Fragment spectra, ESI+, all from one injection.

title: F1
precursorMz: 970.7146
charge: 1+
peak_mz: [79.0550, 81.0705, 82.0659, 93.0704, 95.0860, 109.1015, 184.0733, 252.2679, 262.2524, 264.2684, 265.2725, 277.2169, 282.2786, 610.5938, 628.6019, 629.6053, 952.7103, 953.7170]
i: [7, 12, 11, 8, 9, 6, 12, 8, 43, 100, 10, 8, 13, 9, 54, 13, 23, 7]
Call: Likely formula C54H99NO13 ([M+H]+, ion C54H100NO13+). Retention time: 627 s.
Annotated peaks: m/z 952.7103 C54H98NO12+ (H2O lost) | m/z 610.5938 C42H76NO+ | m/z 282.2786 C18H36NO+ | m/z 277.2169 C18H29O2+ | m/z 264.2684 C18H34N+ | m/z 262.2524 C18H32N+ | m/z 252.2679 C17H34N+ | m/z 109.1015 C8H13+ | m/z 95.0860 C7H11+ | m/z 93.0704 C7H9+ | m/z 82.0659 C5H8N+ | m/z 81.0705 C6H9+ | m/z 79.0550 C6H7+

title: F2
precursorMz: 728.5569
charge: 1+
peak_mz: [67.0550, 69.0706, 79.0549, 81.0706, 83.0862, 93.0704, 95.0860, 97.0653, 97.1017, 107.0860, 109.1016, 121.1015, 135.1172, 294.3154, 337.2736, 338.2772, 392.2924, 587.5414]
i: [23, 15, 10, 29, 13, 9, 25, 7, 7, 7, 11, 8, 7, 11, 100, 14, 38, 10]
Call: Likely formula C41H78NO7P ([M+H]+, ion C41H79NO7P+). Retention time: 622 s.
Annotated peaks: m/z 587.5414 C39H71O3+ | m/z 392.2924 C20H43NO4P+ | m/z 337.2736 C21H37O3+ | m/z 294.3154 C20H40N+ | m/z 135.1172 C10H15+ | m/z 121.1015 C9H13+ | m/z 109.1016 C8H13+ | m/z 107.0860 C8H11+ | m/z 97.1017 C7H13+ | m/z 97.0653 C6H9O+ | m/z 95.0860 C7H11+ | m/z 93.0704 C7H9+ | m/z 83.0862 C6H11+ | m/z 81.0706 C6H9+ | m/z 79.0549 C6H7+ | m/z 69.0706 C5H9+ | m/z 67.0550 C5H7+

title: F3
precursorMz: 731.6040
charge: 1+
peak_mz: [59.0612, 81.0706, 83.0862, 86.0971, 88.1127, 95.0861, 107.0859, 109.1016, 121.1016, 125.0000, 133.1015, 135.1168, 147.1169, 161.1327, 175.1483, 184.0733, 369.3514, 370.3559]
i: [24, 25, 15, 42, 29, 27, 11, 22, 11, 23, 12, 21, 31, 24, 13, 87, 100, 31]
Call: [M+H]+ of SM 36:1;O2, C41H83N2O6P (rule-based lipid annotation). Retention time: 628 s.
Annotated peaks: m/z 175.1483 C13H19+ | m/z 161.1327 C12H17+ | m/z 147.1169 C11H15+ | m/z 135.1168 C10H15+ | m/z 133.1015 C10H13+ | m/z 125.0000 C2H6O4P+ | m/z 121.1016 C9H13+ | m/z 109.1016 C8H13+ | m/z 107.0859 C8H11+ | m/z 95.0861 C7H11+ | m/z 88.1127 C5H14N+ | m/z 86.0971 C5H12N+ | m/z 83.0862 C6H11+ | m/z 81.0706 C6H9+ | m/z 59.0612 C2H7N2+

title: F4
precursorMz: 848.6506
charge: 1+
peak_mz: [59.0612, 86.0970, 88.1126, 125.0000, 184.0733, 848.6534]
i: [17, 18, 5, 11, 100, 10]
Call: Level 3: PC O-42:6 | C50H90NO7P | [M+H]+. Only the total of carbons and double bonds is known. Retention time: 641 s.
Annotated peaks: m/z 848.6534 C50H91NO7P+ (precursor) | m/z 125.0000 C2H6O4P+ | m/z 88.1126 C5H14N+ | m/z 86.0970 C5H12N+

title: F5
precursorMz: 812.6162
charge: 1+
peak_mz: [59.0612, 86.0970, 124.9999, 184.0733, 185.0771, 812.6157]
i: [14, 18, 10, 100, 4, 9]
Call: Level 3: PC 38:3 | C46H86NO8P | [M+H]+. Sum composition; the individual chains are not resolved. Retention time: 600 s.
Annotated peaks: m/z 812.6157 C46H87NO8P+ (precursor) | m/z 124.9999 C2H6O4P+ | m/z 86.0970 C5H12N+

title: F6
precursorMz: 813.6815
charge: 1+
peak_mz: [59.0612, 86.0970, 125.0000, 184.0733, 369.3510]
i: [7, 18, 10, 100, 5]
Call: [M+H]+ of SM 42:2;O2, C47H93N2O6P (rule-based lipid annotation). Retention time: 641 s.
Annotated peaks: m/z 125.0000 C2H6O4P+ | m/z 86.0970 C5H12N+ | m/z 59.0612 C2H7N2+

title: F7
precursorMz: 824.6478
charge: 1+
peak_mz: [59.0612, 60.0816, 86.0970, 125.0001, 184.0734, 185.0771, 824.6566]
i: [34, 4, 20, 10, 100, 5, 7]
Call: [M+H]+ of PC O-40:4, C48H90NO7P (rule-based lipid annotation). Sum composition; the individual chains are not resolved. Retention time: 623 s.
Annotated peaks: m/z 824.6566 C48H91NO7P+ (precursor) | m/z 125.0001 C2H6O4P+ | m/z 86.0970 C5H12N+ | m/z 60.0816 C3H10N+

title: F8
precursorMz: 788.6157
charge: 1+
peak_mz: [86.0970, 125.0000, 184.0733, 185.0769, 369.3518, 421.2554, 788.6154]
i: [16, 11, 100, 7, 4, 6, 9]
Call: phosphatidylcholine; PC 36:1; C44H86NO8P; [M+H]+. Sum composition; the individual chains are not resolved. Retention time: 632 s.
Annotated peaks: m/z 788.6154 C44H87NO8P+ (precursor) | m/z 369.3518 C27H45+ | m/z 125.0000 C2H6O4P+ | m/z 86.0970 C5H12N+

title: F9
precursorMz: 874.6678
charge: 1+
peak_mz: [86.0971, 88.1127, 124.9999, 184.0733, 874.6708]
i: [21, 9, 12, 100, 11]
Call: [M+H]+ of PC O-44:7, C52H92NO7P (rule-based lipid annotation). Only the total of carbons and double bonds is known. Retention time: 640 s.
Annotated peaks: m/z 874.6708 C52H93NO7P+ (precursor) | m/z 124.9999 C2H6O4P+ | m/z 88.1127 C5H14N+ | m/z 86.0971 C5H12N+

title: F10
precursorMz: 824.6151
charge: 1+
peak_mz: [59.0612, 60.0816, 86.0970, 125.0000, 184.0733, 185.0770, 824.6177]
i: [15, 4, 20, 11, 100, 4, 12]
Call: The ion is C47H87NO8P+. Likely class: Glycerophospholipids. Retention time: 579 s.
Annotated peaks: m/z 824.6177 C47H87NO8P+ (precursor) | m/z 125.0000 C2H6O4P+ | m/z 86.0970 C5H12N+ | m/z 60.0816 C3H10N+

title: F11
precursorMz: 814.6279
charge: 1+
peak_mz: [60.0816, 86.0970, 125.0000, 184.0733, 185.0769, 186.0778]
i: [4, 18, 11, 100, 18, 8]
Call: Fragments are those of a phosphatidylcholine. Mass fits PC 38:2, C46H88NO8P, as [M+H]+. Retention time: 622 s.
Annotated peaks: m/z 125.0000 C2H6O4P+ | m/z 86.0970 C5H12N+ | m/z 60.0816 C3H10N+

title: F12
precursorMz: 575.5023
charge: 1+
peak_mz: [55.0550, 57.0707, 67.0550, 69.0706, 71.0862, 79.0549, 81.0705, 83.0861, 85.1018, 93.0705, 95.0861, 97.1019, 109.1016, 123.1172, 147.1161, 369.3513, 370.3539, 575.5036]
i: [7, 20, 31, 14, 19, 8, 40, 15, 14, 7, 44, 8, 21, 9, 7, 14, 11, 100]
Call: Likely formula C37H68O5 ([M+H-H2O]+, ion C37H67O4+). Retention time: 631 s.
Annotated peaks: m/z 575.5036 C37H67O4+ (precursor) | m/z 369.3513 C27H45+ | m/z 123.1172 C9H15+ | m/z 109.1016 C8H13+ | m/z 97.1019 C7H13+ | m/z 95.0861 C7H11+ | m/z 93.0705 C7H9+ | m/z 85.1018 C6H13+ | m/z 83.0861 C6H11+ | m/z 81.0705 C6H9+ | m/z 79.0549 C6H7+ | m/z 71.0862 C5H11+ | m/z 69.0706 C5H9+ | m/z 67.0550 C5H7+ | m/z 57.0707 C4H9+ | m/z 55.0550 C4H7+

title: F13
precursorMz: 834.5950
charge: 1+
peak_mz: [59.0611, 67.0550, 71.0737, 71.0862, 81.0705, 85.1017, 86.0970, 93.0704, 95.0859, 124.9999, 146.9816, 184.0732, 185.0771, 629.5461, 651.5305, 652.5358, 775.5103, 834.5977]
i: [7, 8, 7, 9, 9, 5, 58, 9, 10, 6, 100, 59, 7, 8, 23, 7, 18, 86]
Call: The ion is C46H86NNaO8P+. Retention time: 575 s.
Annotated peaks: m/z 834.5977 C46H86NNaO8P+ (precursor) | m/z 146.9816 C2H5NaO4P+ | m/z 95.0859 C7H11+ | m/z 93.0704 C7H9+ | m/z 86.0970 C5H12N+ | m/z 85.1017 C6H13+ | m/z 81.0705 C6H9+ | m/z 71.0862 C5H11+ | m/z 67.0550 C5H7+

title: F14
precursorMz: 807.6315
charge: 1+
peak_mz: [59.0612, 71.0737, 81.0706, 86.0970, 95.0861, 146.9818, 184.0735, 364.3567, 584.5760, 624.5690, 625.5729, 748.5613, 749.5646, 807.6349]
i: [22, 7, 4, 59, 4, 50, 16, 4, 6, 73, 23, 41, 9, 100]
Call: [M+Na]+ of SM 40:2;O2, C45H89N2O6P. Retention time: 625 s.
Annotated peaks: m/z 807.6349 C45H89N2NaO6P+ (precursor) | m/z 748.5613 C42H80NNaO6P+ (C3H9N lost) | m/z 146.9818 C2H5NaO4P+ | m/z 95.0861 C7H11+ | m/z 86.0970 C5H12N+ | m/z 81.0706 C6H9+ | m/z 59.0612 C2H7N2+

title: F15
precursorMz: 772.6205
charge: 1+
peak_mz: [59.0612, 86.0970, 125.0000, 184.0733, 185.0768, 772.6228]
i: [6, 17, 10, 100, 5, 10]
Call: [M+H]+ of PC O-36:2, C44H86NO7P (rule-based lipid annotation). Retention time: 598 s.
Annotated peaks: m/z 772.6228 C44H87NO7P+ (precursor) | m/z 125.0000 C2H6O4P+ | m/z 86.0970 C5H12N+

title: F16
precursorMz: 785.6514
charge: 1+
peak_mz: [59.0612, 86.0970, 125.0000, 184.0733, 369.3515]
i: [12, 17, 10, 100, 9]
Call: Fragments are those of a sphingomyelin. Mass fits SM 40:2;O2, C45H89N2O6P, as [M+H]+. Retention time: 638 s.
Annotated peaks: m/z 369.3515 C27H45+ | m/z 125.0000 C2H6O4P+ | m/z 86.0970 C5H12N+ | m/z 59.0612 C2H7N2+

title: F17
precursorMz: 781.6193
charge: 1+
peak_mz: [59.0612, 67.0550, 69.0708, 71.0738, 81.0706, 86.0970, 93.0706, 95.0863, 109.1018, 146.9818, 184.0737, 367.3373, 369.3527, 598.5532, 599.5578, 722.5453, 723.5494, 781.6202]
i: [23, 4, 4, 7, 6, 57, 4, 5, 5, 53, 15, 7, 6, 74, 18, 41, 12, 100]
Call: The ion is C43H87N2NaO6P+. Retention time: 613 s.
Annotated peaks: m/z 781.6202 C43H87N2NaO6P+ (precursor) | m/z 722.5453 C40H78NNaO6P+ (C3H9N lost) | m/z 146.9818 C2H5NaO4P+ | m/z 109.1018 C8H13+ | m/z 95.0863 C7H11+ | m/z 93.0706 C7H9+ | m/z 86.0970 C5H12N+ | m/z 81.0706 C6H9+ | m/z 69.0708 C5H9+ | m/z 67.0550 C5H7+ | m/z 59.0612 C2H7N2+

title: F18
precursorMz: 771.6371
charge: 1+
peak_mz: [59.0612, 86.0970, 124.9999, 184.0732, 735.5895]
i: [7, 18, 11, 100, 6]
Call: Fragments are those of a sphingomyelin. Mass fits SM 39:2;O2, C44H87N2O6P, as [M+H]+. Retention time: 585 s.
Annotated peaks: m/z 124.9999 C2H6O4P+ | m/z 86.0970 C5H12N+ | m/z 59.0612 C2H7N2+

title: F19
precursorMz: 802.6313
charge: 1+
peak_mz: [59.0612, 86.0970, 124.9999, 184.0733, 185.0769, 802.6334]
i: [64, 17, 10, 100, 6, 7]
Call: Level 3: PC 37:1 | C45H88NO8P | [M+H]+. Sum composition; the individual chains are not resolved. Retention time: 642 s.
Annotated peaks: m/z 802.6334 C45H89NO8P+ (precursor) | m/z 124.9999 C2H6O4P+ | m/z 86.0970 C5H12N+

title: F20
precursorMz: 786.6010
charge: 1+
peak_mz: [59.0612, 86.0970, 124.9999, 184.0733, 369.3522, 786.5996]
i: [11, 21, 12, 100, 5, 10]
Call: Level 3: PC 36:2 | C44H84NO8P | [M+H]+. Sum composition; the individual chains are not resolved. Retention time: 596 s.
Annotated peaks: m/z 786.5996 C44H85NO8P+ (precursor) | m/z 369.3522 C27H45+ | m/z 124.9999 C2H6O4P+ | m/z 86.0970 C5H12N+

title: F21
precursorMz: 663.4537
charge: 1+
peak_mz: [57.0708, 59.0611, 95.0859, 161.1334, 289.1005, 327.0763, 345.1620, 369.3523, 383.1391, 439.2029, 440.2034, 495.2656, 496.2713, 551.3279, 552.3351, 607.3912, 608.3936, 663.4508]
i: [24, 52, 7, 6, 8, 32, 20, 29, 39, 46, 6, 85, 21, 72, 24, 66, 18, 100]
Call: The ion is C42H64O4P+. Retention time: 588 s.
Annotated peaks: m/z 663.4508 C42H64O4P+ (precursor) | m/z 607.3912 C38H56O4P+ (C4H8 lost) | m/z 552.3351 C34H49O4P+• | m/z 551.3279 C34H48O4P+ | m/z 495.2656 C30H40O4P+ | m/z 439.2029 C26H32O4P+ | m/z 369.3523 C27H45+ | m/z 345.1620 C20H26O3P+ | m/z 161.1334 C12H17+ | m/z 95.0859 C7H11+ | m/z 57.0708 C4H9+

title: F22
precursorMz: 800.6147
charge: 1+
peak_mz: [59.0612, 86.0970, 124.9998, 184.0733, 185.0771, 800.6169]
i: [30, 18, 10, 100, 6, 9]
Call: The ion is C45H87NO8P+. Retention time: 574 s.
Annotated peaks: m/z 800.6169 C45H87NO8P+ (precursor) | m/z 124.9998 C2H6O4P+ | m/z 86.0970 C5H12N+

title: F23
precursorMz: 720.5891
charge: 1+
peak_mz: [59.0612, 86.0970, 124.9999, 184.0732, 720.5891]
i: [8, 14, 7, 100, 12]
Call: Lipid: PC O-32:0 (C40H82NO7P, [M+H]+). Retention time: 569 s.
Annotated peaks: m/z 720.5891 C40H83NO7P+ (precursor) | m/z 124.9999 C2H6O4P+ | m/z 86.0970 C5H12N+

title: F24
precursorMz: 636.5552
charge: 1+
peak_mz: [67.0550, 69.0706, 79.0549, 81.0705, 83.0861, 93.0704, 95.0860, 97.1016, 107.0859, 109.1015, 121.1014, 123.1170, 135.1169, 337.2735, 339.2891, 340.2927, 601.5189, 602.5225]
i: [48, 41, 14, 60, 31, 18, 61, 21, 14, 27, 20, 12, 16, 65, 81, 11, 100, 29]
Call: [M+NH4]+ of DG 18:1_18:2, C39H70O5 (rule-based lipid annotation). Retention time: 632 s.
Annotated peaks: m/z 601.5189 C39H69O4+ (H2O + NH3 lost) | m/z 339.2891 C21H39O3+ | m/z 337.2735 C21H37O3+ | m/z 135.1169 C10H15+ | m/z 123.1170 C9H15+ | m/z 121.1014 C9H13+ | m/z 109.1015 C8H13+ | m/z 107.0859 C8H11+ | m/z 97.1016 C7H13+ | m/z 95.0860 C7H11+ | m/z 93.0704 C7H9+ | m/z 83.0861 C6H11+ | m/z 81.0705 C6H9+ | m/z 79.0549 C6H7+ | m/z 69.0706 C5H9+ | m/z 67.0550 C5H7+

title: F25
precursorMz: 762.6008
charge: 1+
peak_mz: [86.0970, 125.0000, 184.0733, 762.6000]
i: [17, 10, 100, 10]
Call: phosphatidylcholine; PC 34:0; C42H84NO8P; [M+H]+. Retention time: 609 s.
Annotated peaks: m/z 762.6000 C42H85NO8P+ (precursor) | m/z 125.0000 C2H6O4P+ | m/z 86.0970 C5H12N+

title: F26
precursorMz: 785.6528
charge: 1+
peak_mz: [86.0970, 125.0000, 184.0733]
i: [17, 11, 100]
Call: Lipid: SM 40:2;O2 (C45H89N2O6P, [M+H]+). Retention time: 611 s.
Annotated peaks: m/z 125.0000 C2H6O4P+ | m/z 86.0970 C5H12N+

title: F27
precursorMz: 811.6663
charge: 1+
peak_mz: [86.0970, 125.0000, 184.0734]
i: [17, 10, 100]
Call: Level 3: SM 42:3;O2 | C47H91N2O6P | [M+H]+. Retention time: 631 s.
Annotated peaks: m/z 125.0000 C2H6O4P+ | m/z 86.0970 C5H12N+

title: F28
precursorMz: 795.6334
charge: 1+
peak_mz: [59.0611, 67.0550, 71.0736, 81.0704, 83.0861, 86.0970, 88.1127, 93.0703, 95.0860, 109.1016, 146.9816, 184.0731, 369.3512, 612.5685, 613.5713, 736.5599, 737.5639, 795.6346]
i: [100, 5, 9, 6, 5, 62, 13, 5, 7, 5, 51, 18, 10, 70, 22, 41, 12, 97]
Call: [M+Na]+ of SM 39:1;O2, C44H89N2O6P. Retention time: 640 s.
Annotated peaks: m/z 795.6346 C44H89N2NaO6P+ (precursor) | m/z 736.5599 C41H80NNaO6P+ (C3H9N lost) | m/z 109.1016 C8H13+ | m/z 95.0860 C7H11+ | m/z 93.0703 C7H9+ | m/z 88.1127 C5H14N+ | m/z 86.0970 C5H12N+ | m/z 83.0861 C6H11+ | m/z 81.0704 C6H9+ | m/z 67.0550 C5H7+ | m/z 59.0611 C2H7N2+

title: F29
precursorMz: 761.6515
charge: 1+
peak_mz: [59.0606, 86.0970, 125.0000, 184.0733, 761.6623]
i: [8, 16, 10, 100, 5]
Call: Lipid: SM 38:0;O2 (C43H89N2O6P, [M+H]+). Retention time: 635 s.
Annotated peaks: m/z 761.6623 C43H90N2O6P+ (precursor) | m/z 125.0000 C2H6O4P+ | m/z 86.0970 C5H12N+ | m/z 59.0606 C2H7N2+

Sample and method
Source: Homo sapiens
Sample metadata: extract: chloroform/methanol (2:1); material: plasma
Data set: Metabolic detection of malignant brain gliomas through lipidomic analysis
Tags: Malignant brain gliomas, Lipidomics
